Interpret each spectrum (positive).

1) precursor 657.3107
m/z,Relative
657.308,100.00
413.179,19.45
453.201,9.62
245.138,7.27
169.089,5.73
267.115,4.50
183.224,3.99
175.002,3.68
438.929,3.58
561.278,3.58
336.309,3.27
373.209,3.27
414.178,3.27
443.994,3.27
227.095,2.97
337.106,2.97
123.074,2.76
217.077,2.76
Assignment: Unassigned. It comes off at 5.6 min.

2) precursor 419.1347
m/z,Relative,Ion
419.134,100.00,C21H23O9+ (precursor)
389.088,62.21,C19H17O9+ loss of C2H6
404.109,15.45,
361.095,9.23,
328.063,7.43,
346.057,6.52,
343.087,4.58,
376.109,4.58,
390.089,4.05,
386.099,3.83,
313.035,3.52,
331.048,3.00,
371.079,2.47,
288.925,2.18,
324.018,2.18,
417.262,2.18,
85.028,2.10,
211.022,2.10,
Assignment: C21H23O9+; most likely C21H22O9 as [M+H]+. No structure assigned. Class: Flavonoids. It comes off at 5.7 min.

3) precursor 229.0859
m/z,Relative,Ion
229.086,100.00,C14H13O3+ (precursor)
175.040,10.54,C10H7O3+ loss of C4H6
213.053,3.70,C13H9O3+ loss of CH4
132.057,2.07,
176.043,2.07,
147.048,1.99,
215.071,1.99,C13H11O3+ loss of CH2
185.059,1.94,C12H9O2+ loss of C2H4O
187.072,1.72,
188.042,1.72,
214.064,1.63,
171.051,1.50,
169.068,1.41,
160.048,1.32,
204.969,1.32,
113.132,1.28,
155.084,1.28,C12H11+ loss of C2H2O3
189.049,1.28,
Assignment: Ion formula C14H13O3+; adduct and structure open. Class: Coumarins and derivatives. It comes off at 5.9 min.
Ranked candidates: Marmesin, CC(C)(O)C1Cc2cc3ccc(=O)oc3cc2O1 as [M+H-H2O]+ 0.30; 2-prop-1-en-2-yl-2,3-dihydrofuro[2,3-g]chromen-6-one, C=C(C)C1Cc2cc3oc(=O)ccc3cc2O1 as [M+H]+ 0.08; angenomalin, C=C(C)C1Cc2c(ccc3ccc(=O)oc23)O1 as [M+H]+ 0.06; Aegelinol, CC1(C)Oc2cc3oc(=O)ccc3cc2CC1O as [M+H-H2O]+ 0.04; other 0.52

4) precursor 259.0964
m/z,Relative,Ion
259.097,100.00,C15H15O4+ (precursor)
229.049,15.76,C13H9O4+ loss of C2H6
205.049,13.88,C11H9O4+ loss of C4H6
217.050,10.28,C12H9O4+ loss of C3H6
189.051,8.00,
177.056,5.96,C10H9O3+ loss of C5H6O
217.082,4.98,
201.058,3.84,
213.054,3.59,C13H9O3+ loss of C2H6O
243.069,3.35,
227.065,3.18,
188.046,3.10,
202.063,2.94,
161.061,2.86,
97.054,2.61,
213.827,2.61,
99.043,2.53,C5H7O2+ loss of C10H8O2
160.052,2.29,
Assignment: Ion formula C15H15O4+; adduct and structure open. It comes off at 5.9 min.
Ranked candidates for C15H14O4 [M+H]+: Ptaeroxylin, CC1=CCc2c(cc3oc(C)cc(=O)c3c2O)OC1 0.14; CC1=CCc2c(cc(O)c3c(=O)cc(C)oc23)OC1 0.04; other 0.82

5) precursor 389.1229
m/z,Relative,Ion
389.123,100.00,C20H21O8+ (precursor)
359.077,25.63,C18H15O8+ loss of C2H6
341.065,7.68,C18H13O7+ loss of C2H8O
374.099,5.15,
360.080,3.89,
316.059,2.98,
331.078,2.83,
197.011,1.90,
356.090,1.81,
375.109,1.78,
169.012,1.51,C7H5O5+
342.065,1.47,
215.019,1.30,C8H7O7+ loss of C12H14O
328.095,1.29,
359.024,1.21,
330.071,1.18,
165.059,1.17,
361.080,0.87,
Assignment: Formula C20H20O8, ion [M+H]+. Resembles 5-Demethylnobiletin (COc1ccc(-c2cc(=O)c3c(O)c(OC)c(OC)c(OC)c3o2)cc1OC) but not peak for peak; possibly an isomer. (Phenylpropanoids and polyketides > Flavonoids). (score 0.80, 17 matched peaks). It comes off at 6.0 min.

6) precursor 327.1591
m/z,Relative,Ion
327.161,100.00,C20H23O4+ (precursor)
297.113,31.91,C18H17O4+ loss of C2H6
271.096,24.12,C16H15O4+ loss of C4H8
285.112,14.58,C17H17O4+ loss of C3H6
239.069,11.05,C15H11O3+ loss of C5H12O
255.062,10.05,
203.032,9.55,C11H7O4+ loss of C9H16
259.098,9.30,C15H15O4+ loss of C5H8
240.074,7.29,
147.085,7.04,
133.083,6.28,
175.075,6.03,C11H11O2+ loss of C9H12O2
196.055,6.03,
222.057,6.03,
271.032,6.03,
302.100,6.03,
243.100,5.78,C15H15O3+ loss of C5H8O
295.142,5.78,
Assignment: Ion formula C20H23O4+; adduct and structure open. It comes off at 6.0 min.
Ranked candidates for C20H22O4 [M+H]+: Dentatin, C=CC(C)(C)c1c2c(c(OC)c3ccc(=O)oc13)C=CC(C)(C)O2 0.24; C=CC(C)(C)c1c(OC)c2c(c3ccc(=O)oc13)OC(C)(C)C=C2 0.11; other 0.65

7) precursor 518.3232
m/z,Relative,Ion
184.074,100.00,
518.324,90.53,C26H49NO7P+ (precursor)
104.107,27.42,C5H14NO+
185.074,20.80,
500.319,15.37,
507.497,14.89,
125.002,10.17,
501.310,7.56,
86.098,6.62,
123.116,6.62,C9H15+
260.101,5.67,
259.094,5.44,
304.880,5.44,
212.915,5.20,
236.995,5.20,
247.084,5.20,
326.244,5.20,C15H37NO4P+ loss of C11H12O3
421.852,5.20,
Assignment: Level 3: LPC 18:3 | C26H48NO7P | [M+H]+. It comes off at 6.5 min.

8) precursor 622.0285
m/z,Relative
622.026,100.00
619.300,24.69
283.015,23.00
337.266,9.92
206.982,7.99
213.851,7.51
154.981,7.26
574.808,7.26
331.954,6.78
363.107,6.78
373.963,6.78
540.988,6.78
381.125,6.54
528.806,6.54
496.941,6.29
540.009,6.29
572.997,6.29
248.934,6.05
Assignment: Not annotated. It comes off at 6.6 min.

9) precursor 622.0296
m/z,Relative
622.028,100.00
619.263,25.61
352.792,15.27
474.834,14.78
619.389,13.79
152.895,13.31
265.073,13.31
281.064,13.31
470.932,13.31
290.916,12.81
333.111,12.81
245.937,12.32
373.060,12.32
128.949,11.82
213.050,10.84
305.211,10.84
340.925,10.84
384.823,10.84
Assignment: Not annotated. It comes off at 6.7 min.

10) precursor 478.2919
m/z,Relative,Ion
337.273,100.00,C21H37O3+ loss of C2H8NO4P
338.279,32.96,C17H41NO3P+ loss of C6H4O4
478.292,30.71,C23H45NO7P+ (precursor)
339.292,9.16,
406.178,6.59,
121.106,5.95,
151.152,5.47,
238.930,5.47,
109.103,5.30,
287.945,5.30,
306.271,5.15,
158.964,4.66,
147.046,4.50,
137.096,4.18,C9H13O+
337.214,4.18,C16H34O5P+ loss of C7H11NO2
408.848,4.18,
419.130,4.18,
151.112,3.86,
Assignment: LPE 18:2, C23H44NO7P, [M+H]+; lysophosphatidylethanolamine by its class-specific fragments. It comes off at 6.8 min.

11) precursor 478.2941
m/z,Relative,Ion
478.292,100.00,C23H45NO7P+ (precursor)
337.272,53.08,C21H37O3+ loss of C2H8NO4P
123.118,25.32,
338.271,23.27,C20H36NO3+ loss of C3H9O4P
306.286,20.81,
460.275,17.96,
135.119,17.14,
461.291,12.66,
312.874,11.83,
430.812,11.43,
457.015,11.02,
155.013,10.61,
447.068,10.21,
83.086,9.80,C6H11+
95.088,9.80,
394.863,9.39,
81.065,8.98,
461.224,8.98,
Assignment: [M+H]+ of LPE 18:2, C23H44NO7P (rule-based lipid annotation). It comes off at 6.9 min.

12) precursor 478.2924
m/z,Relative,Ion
478.294,100.00,C23H45NO7P+ (precursor)
337.272,63.33,C21H37O3+ loss of C2H8NO4P
460.271,31.05,
337.246,22.18,
460.302,19.36,
109.100,18.14,C8H13+
338.283,15.32,C17H41NO3P+ loss of C6H4O4
350.110,14.92,
133.950,13.31,
294.200,12.50,
456.127,12.10,
204.934,11.69,
253.175,11.29,
437.177,11.29,
302.928,10.89,
306.281,10.89,C20H36NO+ loss of C3H9O6P
358.027,10.89,
80.951,10.49,
Assignment: lysophosphatidylethanolamine; LPE 18:2; C23H44NO7P; [M+H]+. It comes off at 6.9 min.

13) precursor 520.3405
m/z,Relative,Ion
520.341,100.00,C26H51NO7P+ (precursor)
184.074,42.21,
104.107,14.76,C5H14NO+
125.002,5.92,
502.336,2.32,
258.116,2.00,
139.121,1.82,
420.840,1.59,
185.088,1.41,
337.277,1.41,
326.898,1.37,
384.007,1.27,
459.022,1.27,
285.011,1.23,
477.201,1.23,
175.987,1.18,
288.920,1.18,
323.065,1.14,
Assignment: lysophosphatidylcholine; LPC 18:2; C26H50NO7P; [M+H]+. It comes off at 7.0 min.

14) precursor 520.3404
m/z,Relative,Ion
520.339,100.00,C26H51NO7P+ (precursor)
184.074,51.17,C5H15NO4P+
104.107,18.69,C5H14NO+
124.999,4.68,C2H6O4P+
502.322,4.43,
503.336,1.83,
86.095,1.38,
258.105,1.33,
Assignment: LPC 18:2, C26H50NO7P, [M+H]+; lysophosphatidylcholine by its class-specific fragments. It comes off at 7.0 min.

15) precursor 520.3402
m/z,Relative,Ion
520.342,100.00,C26H51NO7P+ (precursor)
184.073,41.02,C5H15NO4P+
104.108,15.43,C5H14NO+
502.331,5.21,C26H49NO6P+ loss of H2O
125.001,3.74,C2H6O4P+
86.097,2.66,C5H12N+
166.063,1.90,C5H13NO3P+
185.076,1.79,
258.113,1.54,
337.268,1.12,
503.342,0.92,
402.040,0.83,
Assignment: Fragments are those of a lysophosphatidylcholine. Mass fits LPC 18:2, C26H50NO7P, as [M+H]+. It comes off at 7.0 min.

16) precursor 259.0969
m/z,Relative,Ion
259.097,100.00,C15H15O4+ (precursor)
229.049,21.48,C13H9O4+ loss of C2H6
227.067,8.66,
189.054,6.41,C11H9O3+ loss of C4H6O
205.049,5.83,C11H9O4+ loss of C4H6
201.051,4.58,
217.052,4.50,
244.072,3.83,
161.059,3.58,C10H9O2+ loss of C5H6O2
231.099,3.41,
83.086,3.16,
230.056,3.16,
207.065,2.91,C11H11O4+ loss of C4H4
184.067,2.66,
189.021,2.25,
175.041,2.17,
204.063,2.17,
217.080,2.17,
Assignment: Ion formula C15H15O4+; adduct and structure open. It comes off at 7.0 min.

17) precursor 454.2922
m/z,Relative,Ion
313.272,100.00,C19H37O3+ loss of C2H8NO4P
454.292,95.65,C21H45NO7P+ (precursor)
282.283,26.68,
436.278,25.24,C21H43NO6P+ loss of H2O
396.068,10.34,
173.024,9.86,
216.056,8.17,
216.075,8.17,
239.240,8.17,
368.184,7.93,C15H31NO7P+ loss of C6H14
437.283,7.45,
358.015,7.21,
395.160,7.21,
282.230,6.97,
431.978,6.73,
412.106,6.49,
434.973,6.49,
124.017,6.25,
Assignment: lysophosphatidylethanolamine; LPE 16:0; C21H44NO7P; [M+H]+. It comes off at 7.2 min.

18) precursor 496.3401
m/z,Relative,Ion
496.342,100.00,C24H51NO7P+ (precursor)
184.073,43.46,C5H15NO4P+
104.107,13.51,C5H14NO+
125.001,7.39,
185.075,7.17,
478.332,6.20,C24H49NO6P+ loss of H2O
258.113,4.63,
414.744,3.21,
89.060,2.91,
87.039,2.76,
199.127,2.61,
105.110,2.54,
419.264,2.46,
226.950,2.39,
86.096,2.09,C5H12N+
361.013,2.09,
441.020,2.09,
472.191,2.09,
Assignment: Lipid: LPC 16:0 (C24H50NO7P, [M+H]+). It comes off at 7.3 min.

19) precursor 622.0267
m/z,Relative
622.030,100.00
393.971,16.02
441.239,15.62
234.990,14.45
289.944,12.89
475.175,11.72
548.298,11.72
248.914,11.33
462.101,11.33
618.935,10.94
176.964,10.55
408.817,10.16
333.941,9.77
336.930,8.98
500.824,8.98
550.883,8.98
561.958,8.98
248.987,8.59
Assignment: No confident match or formula. It comes off at 7.3 min.

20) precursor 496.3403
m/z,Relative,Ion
496.341,100.00,C24H51NO7P+ (precursor)
184.074,60.55,
104.107,15.84,C5H14NO+
478.328,4.47,C24H49NO6P+ loss of H2O
125.001,3.80,
258.110,2.56,
105.112,2.52,
86.097,1.82,
185.077,1.72,
467.004,1.35,
433.984,1.25,
Assignment: Fragments are those of a lysophosphatidylcholine. Mass fits LPC 16:0, C24H50NO7P, as [M+H]+. It comes off at 7.3 min.

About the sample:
Source: Citrus sinensis
Acquired on: maXis 4G
Preparation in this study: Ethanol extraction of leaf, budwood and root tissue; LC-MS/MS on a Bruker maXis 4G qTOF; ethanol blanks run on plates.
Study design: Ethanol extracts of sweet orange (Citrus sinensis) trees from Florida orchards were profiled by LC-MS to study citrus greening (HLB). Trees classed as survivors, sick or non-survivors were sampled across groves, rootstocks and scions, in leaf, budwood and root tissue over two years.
Health: Survivor
Setting: orchard grove
Strain: Hamlin scion
Genotype: rootstock Swingle
Extract: ethanol
Material: Budwood
Disease rating: 1
Study: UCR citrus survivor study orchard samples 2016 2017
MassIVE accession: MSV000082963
